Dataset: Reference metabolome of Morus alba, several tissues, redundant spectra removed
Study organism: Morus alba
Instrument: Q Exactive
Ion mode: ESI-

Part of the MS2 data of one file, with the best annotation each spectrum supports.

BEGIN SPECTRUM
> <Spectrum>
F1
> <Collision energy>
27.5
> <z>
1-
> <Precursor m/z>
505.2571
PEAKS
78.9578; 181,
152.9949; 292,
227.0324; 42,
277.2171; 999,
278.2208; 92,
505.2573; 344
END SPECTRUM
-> Lipid: LPG 18:3 (C24H43O9P, [M-H]-). The chain is known only by its carbons and double bonds.
Assigned peaks: 227.0324 C6H12O7P-; 277.2171 C18H29O2-; 505.2573 C24H42O9P- precursor

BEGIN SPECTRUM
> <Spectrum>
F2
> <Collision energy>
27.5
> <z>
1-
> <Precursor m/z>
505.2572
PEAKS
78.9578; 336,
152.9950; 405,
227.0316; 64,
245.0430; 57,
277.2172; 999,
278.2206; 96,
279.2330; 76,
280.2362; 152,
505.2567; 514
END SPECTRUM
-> [M-H]- of LPG 18:3, C24H43O9P (rule-based lipid annotation).
Assigned peaks: 245.0430 C6H14O8P-; 277.2172 C18H29O2-; 279.2330 C18H31O2-; 505.2567 C24H42O9P- precursor

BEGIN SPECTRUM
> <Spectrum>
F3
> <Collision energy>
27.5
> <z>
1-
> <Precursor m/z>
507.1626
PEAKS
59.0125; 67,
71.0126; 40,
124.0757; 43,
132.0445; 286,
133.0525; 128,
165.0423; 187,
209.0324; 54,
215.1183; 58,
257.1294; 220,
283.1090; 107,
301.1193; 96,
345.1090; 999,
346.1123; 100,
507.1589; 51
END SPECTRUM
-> Ion C23H27N2O11-, likely [M-H]- of C23H28N2O11; structure open.
Assigned peaks: 257.1294 C15H17N2O2-; 283.1090 C16H15N2O3-; 301.1193 C16H17N2O4-; 345.1090 C17H17N2O6-; 507.1589 C23H27N2O11- precursor

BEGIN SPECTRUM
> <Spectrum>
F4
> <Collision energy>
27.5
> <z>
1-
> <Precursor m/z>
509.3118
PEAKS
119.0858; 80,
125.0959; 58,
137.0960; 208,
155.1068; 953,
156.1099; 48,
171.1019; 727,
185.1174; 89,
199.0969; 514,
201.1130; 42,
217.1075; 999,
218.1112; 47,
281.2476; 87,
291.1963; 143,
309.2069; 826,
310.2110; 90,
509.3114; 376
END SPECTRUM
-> The ion is C28H45O8-.
Assigned peaks: 119.0858 C9H11-; 199.0969 C10H15O4-; 201.1130 C10H17O4-; 217.1075 C10H17O5-; 291.1963 C18H27O3-; 309.2069 C18H29O4-; 509.3114 C28H45O8- precursor

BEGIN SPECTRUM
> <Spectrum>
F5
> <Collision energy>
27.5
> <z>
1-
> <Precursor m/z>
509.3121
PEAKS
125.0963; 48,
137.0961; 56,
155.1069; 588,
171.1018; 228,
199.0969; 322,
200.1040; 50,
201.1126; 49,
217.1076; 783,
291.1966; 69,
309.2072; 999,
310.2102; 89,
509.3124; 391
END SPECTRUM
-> The ion is C28H45O8-.
Assigned peaks: 199.0969 C10H15O4-; 201.1126 C10H17O4-; 217.1076 C10H17O5-; 291.1966 C18H27O3-; 309.2072 C18H29O4-; 509.3124 C28H45O8- precursor

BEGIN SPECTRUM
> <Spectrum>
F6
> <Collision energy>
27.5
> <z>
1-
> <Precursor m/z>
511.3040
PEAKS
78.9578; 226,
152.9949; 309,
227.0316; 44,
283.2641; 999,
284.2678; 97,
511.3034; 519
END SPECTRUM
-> [M-H]- of LPG 18:0, C24H49O9P (rule-based lipid annotation).
Assigned peaks: 283.2641 C18H35O2-; 511.3034 C24H48O9P- precursor

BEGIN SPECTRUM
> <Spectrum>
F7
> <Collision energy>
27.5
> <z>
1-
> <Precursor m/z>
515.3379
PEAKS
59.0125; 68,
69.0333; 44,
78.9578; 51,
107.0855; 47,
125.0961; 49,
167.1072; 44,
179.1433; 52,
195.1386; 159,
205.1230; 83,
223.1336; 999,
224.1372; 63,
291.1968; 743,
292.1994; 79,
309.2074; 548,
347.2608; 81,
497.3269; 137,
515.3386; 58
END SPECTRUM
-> The ion is C31H47O6-.
Assigned peaks: 167.1072 C10H15O2-; 195.1386 C12H19O2-; 205.1230 C13H17O2-; 223.1336 C13H19O3-; 291.1968 C18H27O3-; 309.2074 C18H29O4-; 497.3269 C31H45O5- loss of H2O; 515.3386 C31H47O6- precursor

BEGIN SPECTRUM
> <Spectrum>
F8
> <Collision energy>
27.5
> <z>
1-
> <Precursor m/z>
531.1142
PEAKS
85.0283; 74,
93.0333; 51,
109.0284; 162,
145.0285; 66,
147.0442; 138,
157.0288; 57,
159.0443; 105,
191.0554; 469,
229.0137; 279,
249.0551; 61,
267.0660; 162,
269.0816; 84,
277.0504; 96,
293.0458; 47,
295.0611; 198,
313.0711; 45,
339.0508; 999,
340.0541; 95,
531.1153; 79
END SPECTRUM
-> The ion is C25H23O13-.
Assigned peaks: 267.0660 C16H11O4-; 269.0816 C16H13O4-; 277.0504 C17H9O4-; 293.0458 C17H9O5-; 295.0611 C17H11O5-; 339.0508 C18H11O7-; 531.1153 C25H23O13- precursor

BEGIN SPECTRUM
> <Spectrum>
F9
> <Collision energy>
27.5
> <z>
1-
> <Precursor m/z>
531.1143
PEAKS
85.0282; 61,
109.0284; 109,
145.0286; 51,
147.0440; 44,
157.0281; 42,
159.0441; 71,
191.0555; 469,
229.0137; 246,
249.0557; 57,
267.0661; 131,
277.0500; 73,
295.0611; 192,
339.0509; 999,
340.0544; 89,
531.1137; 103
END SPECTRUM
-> The ion is C25H23O13-.
Assigned peaks: 191.0555 C7H11O6-; 249.0557 C16H9O3-; 267.0661 C16H11O4-; 295.0611 C17H11O5-; 339.0509 C18H11O7-; 531.1137 C25H23O13- precursor

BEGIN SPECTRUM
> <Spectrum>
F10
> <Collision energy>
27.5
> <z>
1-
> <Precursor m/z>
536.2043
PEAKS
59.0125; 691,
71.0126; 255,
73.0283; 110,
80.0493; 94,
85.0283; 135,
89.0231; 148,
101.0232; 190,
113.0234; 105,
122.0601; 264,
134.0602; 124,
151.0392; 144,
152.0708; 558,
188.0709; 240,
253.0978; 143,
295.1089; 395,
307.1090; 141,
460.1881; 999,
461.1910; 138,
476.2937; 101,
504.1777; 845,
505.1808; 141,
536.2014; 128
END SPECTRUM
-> Ion C28H30N3O8-, likely [M-H]- of C28H31N3O8; structure open.
Assigned peaks: 113.0234 C3H3N3O2-•; 151.0392 C6H5N3O2-•; 253.0978 C15H13N2O2-; 295.1089 C17H15N2O3-; 307.1090 C18H15N2O3-; 460.1881 C26H26N3O5- loss of C2H4O3; 504.1777 C27H26N3O7- loss of CH4O; 536.2014 C28H30N3O8- precursor

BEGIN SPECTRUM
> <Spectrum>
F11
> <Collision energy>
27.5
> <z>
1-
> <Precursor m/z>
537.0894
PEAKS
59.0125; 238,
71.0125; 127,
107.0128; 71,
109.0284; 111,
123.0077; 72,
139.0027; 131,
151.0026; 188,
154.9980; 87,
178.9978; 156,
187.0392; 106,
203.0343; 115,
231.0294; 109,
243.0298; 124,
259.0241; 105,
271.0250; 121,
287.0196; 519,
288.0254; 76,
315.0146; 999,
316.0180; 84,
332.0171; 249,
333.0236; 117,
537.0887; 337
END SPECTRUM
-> Ion C23H21O15-, likely [M-H]- of C23H22O15; structure open.
Assigned peaks: 203.0343 C11H7O4-; 231.0294 C12H7O5-; 243.0298 C13H7O5-; 332.0171 C15H8O9-•; 537.0887 C23H21O15- precursor

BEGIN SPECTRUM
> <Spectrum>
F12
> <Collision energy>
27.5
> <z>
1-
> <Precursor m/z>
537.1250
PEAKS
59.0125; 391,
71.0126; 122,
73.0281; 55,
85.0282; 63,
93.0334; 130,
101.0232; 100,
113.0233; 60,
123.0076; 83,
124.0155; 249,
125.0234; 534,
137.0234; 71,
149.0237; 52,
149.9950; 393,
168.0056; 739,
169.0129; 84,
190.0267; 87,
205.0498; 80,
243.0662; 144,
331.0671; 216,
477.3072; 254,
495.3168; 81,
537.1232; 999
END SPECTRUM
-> Level 4: C24H17F3N8O4 | [M-H]-.
Assigned peaks: 93.0334 C4H3N3-•; 123.0076 C4HN3O2-•; 124.0155 C4H2N3O2-; 537.1232 C24H16F3N8O4- precursor

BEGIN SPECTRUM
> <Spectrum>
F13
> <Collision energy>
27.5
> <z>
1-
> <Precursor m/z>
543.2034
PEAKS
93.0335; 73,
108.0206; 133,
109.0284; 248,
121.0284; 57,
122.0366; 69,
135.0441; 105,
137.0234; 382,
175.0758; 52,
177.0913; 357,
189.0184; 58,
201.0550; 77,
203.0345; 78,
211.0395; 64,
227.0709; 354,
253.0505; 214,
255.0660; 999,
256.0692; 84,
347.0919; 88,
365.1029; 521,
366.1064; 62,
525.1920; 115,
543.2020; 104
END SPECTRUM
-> Best formula C23H26F2N10O4 as [M-H]-; not identified further.
Assigned peaks: 108.0206 C4H2N3O-; 109.0284 C4H3N3O-•; 365.1029 C15H10FN10O-; 525.1920 C23H23F2N10O3- loss of H2O; 543.2020 C23H25F2N10O4- precursor

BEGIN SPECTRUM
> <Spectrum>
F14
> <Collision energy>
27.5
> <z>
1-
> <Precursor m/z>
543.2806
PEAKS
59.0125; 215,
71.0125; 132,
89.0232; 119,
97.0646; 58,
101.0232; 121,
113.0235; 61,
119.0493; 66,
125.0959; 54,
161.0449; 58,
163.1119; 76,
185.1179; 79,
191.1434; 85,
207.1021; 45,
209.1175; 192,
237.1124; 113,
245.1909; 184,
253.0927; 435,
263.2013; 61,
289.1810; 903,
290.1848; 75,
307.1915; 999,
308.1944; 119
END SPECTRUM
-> The ion is C27H43O11-.
Assigned peaks: 161.0449 C6H9O5-; 185.1179 C10H17O3-; 207.1021 C12H15O3-; 245.1909 C17H25O-; 253.0927 C9H17O8-; 263.2013 C17H27O2-; 289.1810 C18H25O3-; 307.1915 C18H27O4-

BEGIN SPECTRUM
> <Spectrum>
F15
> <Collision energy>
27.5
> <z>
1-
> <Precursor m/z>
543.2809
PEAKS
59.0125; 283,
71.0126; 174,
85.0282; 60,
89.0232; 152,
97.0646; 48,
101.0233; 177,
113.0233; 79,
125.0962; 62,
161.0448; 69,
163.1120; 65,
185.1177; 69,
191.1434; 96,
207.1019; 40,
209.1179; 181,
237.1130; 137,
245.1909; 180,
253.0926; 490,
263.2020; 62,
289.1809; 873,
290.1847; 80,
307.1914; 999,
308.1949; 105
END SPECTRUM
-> The ion is C27H43O11-.
Assigned peaks: 161.0448 C6H9O5-; 185.1177 C10H17O3-; 209.1179 C12H17O3-; 237.1130 C13H17O4-; 245.1909 C17H25O-; 253.0926 C9H17O8-; 263.2020 C17H27O2-; 289.1809 C18H25O3-; 307.1914 C18H27O4-

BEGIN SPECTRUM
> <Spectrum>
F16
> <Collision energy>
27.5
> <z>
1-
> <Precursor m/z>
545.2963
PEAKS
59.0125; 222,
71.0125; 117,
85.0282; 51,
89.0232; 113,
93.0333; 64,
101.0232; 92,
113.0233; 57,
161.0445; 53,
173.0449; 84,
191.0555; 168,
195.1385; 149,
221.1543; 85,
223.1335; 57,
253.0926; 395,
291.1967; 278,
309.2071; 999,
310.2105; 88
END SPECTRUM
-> The ion is C27H45O11-.
Assigned peaks: 173.0449 C7H9O5-; 191.0555 C7H11O6-; 195.1385 C12H19O2-; 221.1543 C14H21O2-; 223.1335 C13H19O3-; 253.0926 C9H17O8-; 291.1967 C18H27O3-; 309.2071 C18H29O4-

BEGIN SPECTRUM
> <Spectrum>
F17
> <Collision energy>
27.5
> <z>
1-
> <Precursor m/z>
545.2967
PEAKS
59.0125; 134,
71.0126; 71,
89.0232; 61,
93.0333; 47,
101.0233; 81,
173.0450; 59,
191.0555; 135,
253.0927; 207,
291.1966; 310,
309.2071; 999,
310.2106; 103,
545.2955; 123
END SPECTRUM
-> The ion is C27H45O11-.
Assigned peaks: 173.0450 C7H9O5-; 191.0555 C7H11O6-; 253.0927 C9H17O8-; 291.1966 C18H27O3-; 309.2071 C18H29O4-; 545.2955 C27H45O11- precursor

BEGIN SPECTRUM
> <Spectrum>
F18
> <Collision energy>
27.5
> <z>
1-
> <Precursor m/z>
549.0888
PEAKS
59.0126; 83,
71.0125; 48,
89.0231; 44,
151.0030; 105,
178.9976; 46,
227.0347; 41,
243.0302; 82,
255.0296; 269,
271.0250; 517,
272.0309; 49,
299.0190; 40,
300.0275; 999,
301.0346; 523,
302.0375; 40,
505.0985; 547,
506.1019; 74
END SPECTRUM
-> Ion C24H21O15-, likely [M-H]- of C24H22O15; structure open. Likely class: Flavonoids.
Assigned peaks: 227.0347 C13H7O4-; 243.0302 C13H7O5-; 300.0275 C15H8O7-•; 505.0985 C23H21O13- loss of CO2
Ranked candidates for C24H22O15 [M-H]-: 0.30 Quercetin 3-O-malonylglucoside, O=C(O)CC(=O)OCC1OC(Oc2c(-c3ccc(O)c(O)c3)oc3cc(O)cc(O)c3c2=O)C(O)C(O)C1O; 0.08 O=C(O)CC(=O)OC1C(Oc2c(-c3ccc(O)c(O)c3)oc3cc(O)cc(O)c3c2=O)OC(CO)C(O)C1O; 0.06 O=C(O)CC(=O)OC1C(O)C(CO)OC(Oc2c(-c3ccc(O)c(O)c3)oc3cc(O)cc(O)c3c2=O)C1O; 0.56 other

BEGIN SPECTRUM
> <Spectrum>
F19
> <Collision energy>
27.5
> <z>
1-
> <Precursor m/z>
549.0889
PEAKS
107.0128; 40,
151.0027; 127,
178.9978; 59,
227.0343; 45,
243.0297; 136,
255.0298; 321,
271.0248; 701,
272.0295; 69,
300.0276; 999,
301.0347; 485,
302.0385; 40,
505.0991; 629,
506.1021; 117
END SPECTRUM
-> Ion C24H21O15-, likely [M-H]- of C24H22O15; structure open. Likely class: Flavonoids.
Assigned peaks: 243.0297 C13H7O5-; 300.0276 C15H8O7-•; 505.0991 C23H21O13- loss of CO2
Ranked candidates for C24H22O15 [M-H]-: 0.30 Quercetin 3-O-malonylglucoside, O=C(O)CC(=O)OCC1OC(Oc2c(-c3ccc(O)c(O)c3)oc3cc(O)cc(O)c3c2=O)C(O)C(O)C1O; 0.08 O=C(O)CC(=O)OC1C(Oc2c(-c3ccc(O)c(O)c3)oc3cc(O)cc(O)c3c2=O)OC(CO)C(O)C1O; 0.06 O=C(O)CC(=O)OC1C(O)C(CO)OC(Oc2c(-c3ccc(O)c(O)c3)oc3cc(O)cc(O)c3c2=O)C1O; 0.56 other

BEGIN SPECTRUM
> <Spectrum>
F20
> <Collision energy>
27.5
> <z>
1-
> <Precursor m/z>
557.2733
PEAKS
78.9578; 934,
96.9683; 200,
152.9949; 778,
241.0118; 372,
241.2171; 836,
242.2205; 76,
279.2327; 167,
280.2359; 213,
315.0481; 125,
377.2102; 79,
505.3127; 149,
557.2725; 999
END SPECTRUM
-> Fragments are those of a lysophosphatidylinositol. Mass fits LPI 15:0, C24H47O12P, as [M-H]-.
Assigned peaks: 241.0118 C6H10O8P-; 241.2171 C15H29O2-; 377.2102 C18H34O6P-; 557.2725 C24H46O12P- precursor
